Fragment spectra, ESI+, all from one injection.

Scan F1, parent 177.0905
177.0901|100.0% "C11H13O2+ (precursor)"
159.0800|9.2% "C11H11O+ (loss of H2O)"
135.0800|3.0% "C9H11O+ (loss of C2H2O)"
149.0957|2.8% "C10H13O+ (loss of CO)"
149.0594|2.4% "C9H9O2+ (loss of C2H4)"
131.0850|1.5% "C10H11+ (loss of CH2O2)"
159.1162|1.2%
121.0644|1.2% "C8H9O+ (loss of C3H4O)"
121.1007|0.7% "C9H13+ (loss of C2O2)"
107.0852|0.7% "C8H11+ (loss of C3H2O2)"
135.1160|0.5%
Annotation: Ion formula C11H13O2+; adduct and structure open. tR 5.6 min.

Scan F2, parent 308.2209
308.2217|100.0% "C18H30NO3+ (precursor)"
290.2103|17.5% "C18H28NO2+ (loss of H2O)"
138.0908|3.3% "C8H12NO+ (loss of C10H18O2)"
193.1693|2.2%
179.1529|1.9%
290.1400|1.6%
290.1763|1.2%
276.1227|1.2%
280.0969|0.9%
262.1445|0.7%
262.1808|0.7%
202.1210|0.7%
276.0858|0.7%
207.1841|0.7%
Annotation: Likely formula C18H29NO3 ([M+H]+, ion C18H30NO3+). tR 5.6 min.
Candidates for C18H29NO3 [M+H]+, with the chance of each: 3-hydroxydecanoyl tyramine, CCCCCCCC(O)CC(=O)NCCc1ccc(O)cc1 (in silico) 13% | something else 87%

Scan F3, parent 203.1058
203.1048|100.0% "C13H15O2+ (precursor)"
175.0745|3.6% "C11H11O2+ (loss of C2H4)"
175.1109|3.1% "C12H15O+ (loss of CO)"
185.0952|3.0% "C13H13O+ (loss of H2O)"
161.0954|2.7% "C11H13O+ (loss of C2H2O)"
157.1003|2.0% "C12H13+ (loss of CH2O2)"
161.0590|1.9% "C10H9O2+ (loss of C3H6)"
147.0797|1.2% "C10H11O+ (loss of C3H4O)"
95.0121|1.1% "C5H3O2+ (loss of C8H12)"
185.1311|1.0%
159.1162|0.9% "C12H15+ (loss of CO2)"
185.0586|0.9%
145.1004|0.8% "C11H13+ (loss of C2H2O2)"
145.0643|0.8% "C10H9O+ (loss of C3H6O)"
Annotation: Ion formula C13H15O2+; adduct and structure open. tR 5.9 min.

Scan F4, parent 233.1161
233.1161|100.0% "C14H17O3+ (precursor)"
215.1055|4.1% "C14H15O2+ (loss of H2O)"
215.1420|3.4%
173.0952|1.8% "C12H13O+ (loss of C2H4O2)"
187.1109|1.7% "C13H15O+ (loss of CH2O2)"
173.1317|1.6%
191.1056|1.5% "C12H15O2+ (loss of C2H2O)"
191.0694|1.5% "C11H11O3+ (loss of C3H6)"
215.0686|1.5%
175.1110|1.3% "C12H15O+ (loss of C2H2O2)"
205.1211|1.2% "C13H17O2+ (loss of CO)"
205.0847|1.1% "C12H13O3+ (loss of C2H4)"
187.1473|1.1%
135.0799|1.1% "C9H11O+ (loss of C5H6O2)"
Annotation: Ion formula C14H17O3+; adduct and structure open. tR 6.0 min.
Candidates for C14H16O3 [M+H]+, with the chance of each: fraxinellone, CC1=C2C(=O)OC(c3ccoc3)C2(C)CCC1 14% | something else 86%

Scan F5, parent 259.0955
259.0954|100.0% "C15H15O4+ (precursor)"
135.0436|46.3% "C8H7O2+ (loss of C7H8O2)"
151.0385|11.9% "C8H7O3+ (loss of C7H8O)"
227.0695|3.7% "C14H11O3+ (loss of CH4O)"
241.0846|3.1% "C15H13O3+ (loss of H2O)"
199.0748|2.8% "C13H11O2+ (loss of C2H4O2)"
217.0849|2.6% "C13H13O3+ (loss of C2H2O)"
231.0997|2.5%
241.1203|2.1%
213.0899|1.9% "C14H13O2+ (loss of CH2O2)"
Annotation: Ion formula C15H15O4+; adduct and structure open. tR 5.8 min.

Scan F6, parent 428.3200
103.0746|100.0% "C5H11O2+"
59.0494|52.1% "C3H7O+"
117.0904|51.6% "C6H13O2+"
161.1165|33.9% "C8H17O3+"
197.1718|17.3%
196.1691|15.0% "C12H22NO+"
219.1576|12.2% "C11H23O4+"
175.1319|11.0% "C9H19O3+"
59.0464|8.7%
101.0589|7.8% "C5H9O2+"
121.0638|7.7% "C8H9O+"
115.0745|7.0% "C6H11O2+"
223.0933|6.8%
137.0583|6.7% "C8H9O2+"
Annotation: Likely formula C20H42O8 ([M+NH4]+, ion C20H46NO8+). tR 5.9 min.
Candidates for C20H42O8 [M+NH4]+, with the chance of each: CC(O)COC(C)COC(C)COC(C)COC(C)COC(C)COCCO (in silico) 11% | CC(CO)OCC(C)OCC(C)OCC(C)OCC(C)OCC(C)OCCO (in silico) 7% | something else 82%

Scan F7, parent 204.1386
204.1375|100.0% "C13H18NO+ (precursor)"
86.0595|16.1% "C4H8NO+ (loss of C9H10)"
91.0537|16.0% "C7H7+ (loss of C6H11NO)"
119.0850|13.7% "C9H11+ (loss of C4H7NO)"
191.0337|0.6%
Annotation: Ion formula C13H18NO+; adduct and structure open. tR 5.8 min.
Candidates for C13H19NO2 [M+H-H2O]+, with the chance of each: 4-(1-phenylpropan-2-ylamino)butanoic acid, CC(Cc1ccccc1)NCCCC(=O)O (in silico) 11% | something else 89%

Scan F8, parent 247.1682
247.1679|100.0% "C16H23O2+ (precursor)"
229.1578|15.4% "C16H21O+ (loss of H2O)"
189.1267|14.4% "C13H17O+ (loss of C3H6O)"
147.0797|2.6% "C10H11O+ (loss of C6H12O)"
174.1395|2.2% "C13H18+•"
187.1110|2.1% "C13H15O+ (loss of C3H8O)"
205.1578|2.0% "C14H21O+ (loss of C2H2O)"
229.0849|1.8%
229.1253|1.7%
205.1210|1.7% "C13H17O2+ (loss of C3H6)"
173.1320|1.6% "C13H17+ (loss of C3H6O2)"
187.0751|1.5%
187.1471|1.4% "C14H19+ (loss of C2H4O2)"
201.1265|1.4% "C14H17O+ (loss of C2H6O)"
Annotation: Ion formula C16H23O2+; adduct and structure open. tR 5.8 min.

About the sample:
Source given for the study: environmental samples
Acquired on: LTQ Orbitrap Elite
Method: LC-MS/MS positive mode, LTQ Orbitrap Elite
Latitude and longitude as deposited: 32.58 N, 117.13 W
Setting: coastal air
Site: Imperial Beach
Material: aerosol
Project: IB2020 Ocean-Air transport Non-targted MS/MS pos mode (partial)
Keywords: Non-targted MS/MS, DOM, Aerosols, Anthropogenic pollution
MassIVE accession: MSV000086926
